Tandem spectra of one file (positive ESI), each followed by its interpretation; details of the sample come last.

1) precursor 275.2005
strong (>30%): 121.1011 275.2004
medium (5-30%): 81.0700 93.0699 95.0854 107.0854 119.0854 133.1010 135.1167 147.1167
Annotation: The ion is C18H27O2+. (p = 1.00). tR 4.2 min.
Peaks:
275.2004 C18H27O2+ precursor
119.0854 C9H11+ loss of C9H16O2
107.0854 C8H11+ loss of C10H16O2
95.0854 C7H11+ loss of C11H16O2
93.0699 C7H9+ loss of C11H18O2
81.0700 C6H9+ loss of C12H18O2

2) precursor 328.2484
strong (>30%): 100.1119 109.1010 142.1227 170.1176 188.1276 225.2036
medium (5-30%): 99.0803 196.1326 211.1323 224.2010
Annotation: The ion is C18H34NO4+. (p = 0.91). tR 4.1 min.
Peaks:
224.2010 C14H26NO+ loss of C4H8O3
211.1323 C12H19O3+ loss of C6H15NO
196.1326 C11H18NO2+ loss of C7H16O2
188.1276 C9H18NO3+ loss of C9H16O
170.1176 C9H16NO2+ loss of C9H18O2
142.1227 C8H16NO+ loss of C10H18O3
109.1010 C8H13+
100.1119 C6H14N+
99.0803 C6H11O+

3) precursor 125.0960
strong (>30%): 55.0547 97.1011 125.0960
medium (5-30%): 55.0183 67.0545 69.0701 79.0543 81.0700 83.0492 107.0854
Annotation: The ion is C8H13O+. (p = 1.00). tR 4.1 min.
Peaks:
125.0960 C8H13O+ precursor
107.0854 C8H11+ loss of H2O
97.1011 C7H13+ loss of CO
83.0492 C5H7O+ loss of C3H6
81.0700 C6H9+ loss of C2H4O
79.0543 C6H7+ loss of C2H6O
69.0701 C5H9+ loss of C3H4O
67.0545 C5H7+ loss of C3H6O
55.0547 C4H7+ loss of C4H6O
55.0183 C3H3O+ loss of C5H10

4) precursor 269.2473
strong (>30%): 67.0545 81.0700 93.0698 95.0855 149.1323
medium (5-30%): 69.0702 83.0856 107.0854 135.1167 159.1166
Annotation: The ion is C17H33O2+. (p = 1.00). tR 4.2 min.
Peaks:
107.0854 C8H11+ loss of C9H22O2
95.0855 C7H11+ loss of C10H22O2
93.0698 C7H9+ loss of C10H24O2
83.0856 C6H11+ loss of C11H22O2
81.0700 C6H9+ loss of C11H24O2
69.0702 C5H9+
67.0545 C5H7+

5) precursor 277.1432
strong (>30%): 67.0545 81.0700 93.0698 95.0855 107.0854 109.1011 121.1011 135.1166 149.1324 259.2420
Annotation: Tentative composition C16H21O4+. (p = 0.70). tR 4.2 min.
Peaks:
149.1324 C11H17+ loss of C5H4O4
109.1011 C8H13+ loss of C8H8O4
107.0854 C8H11+ loss of C8H10O4
95.0855 C7H11+ loss of C9H10O4
93.0698 C7H9+ loss of C9H12O4
81.0700 C6H9+ loss of C10H12O4
67.0545 C5H7+

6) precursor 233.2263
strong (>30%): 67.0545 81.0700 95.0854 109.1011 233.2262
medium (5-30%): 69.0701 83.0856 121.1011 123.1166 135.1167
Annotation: The ion is C17H29+. (p = 1.00). tR 4.2 min.
Peaks:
233.2262 C17H29+ precursor
123.1166 C9H15+ loss of C8H14
109.1011 C8H13+ loss of C9H16
95.0854 C7H11+ loss of C10H18
83.0856 C6H11+ loss of C11H18
81.0700 C6H9+ loss of C11H20
69.0701 C5H9+ loss of C12H20
67.0545 C5H7+ loss of C12H22

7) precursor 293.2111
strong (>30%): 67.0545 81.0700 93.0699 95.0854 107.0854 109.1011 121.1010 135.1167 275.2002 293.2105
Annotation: The ion is C18H29O3+. (p = 1.00). tR 4.1 min.
Peaks:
293.2105 C18H29O3+ precursor
275.2002 C18H27O2+ loss of H2O
109.1011 C8H13+ loss of C10H16O3
107.0854 C8H11+ loss of C10H18O3
95.0854 C7H11+ loss of C11H18O3
93.0699 C7H9+
81.0700 C6H9+
67.0545 C5H7+

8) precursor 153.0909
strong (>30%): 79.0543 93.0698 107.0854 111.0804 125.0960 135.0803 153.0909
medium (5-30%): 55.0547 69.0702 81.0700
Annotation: The ion is C9H13O2+. (p = 1.00). tR 4.1 min.
Peaks:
153.0909 C9H13O2+ precursor
135.0803 C9H11O+ loss of H2O
125.0960 C8H13O+ loss of CO
111.0804 C7H11O+ loss of C2H2O
107.0854 C8H11+ loss of CH2O2
93.0698 C7H9+ loss of C2H4O2
81.0700 C6H9+ loss of C3H4O2
79.0543 C6H7+ loss of C3H6O2
69.0702 C5H9+ loss of C4H4O2
55.0547 C4H7+ loss of C5H6O2

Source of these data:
Source given for the study: environmental samples
Instrument: Q Exactive
Preparation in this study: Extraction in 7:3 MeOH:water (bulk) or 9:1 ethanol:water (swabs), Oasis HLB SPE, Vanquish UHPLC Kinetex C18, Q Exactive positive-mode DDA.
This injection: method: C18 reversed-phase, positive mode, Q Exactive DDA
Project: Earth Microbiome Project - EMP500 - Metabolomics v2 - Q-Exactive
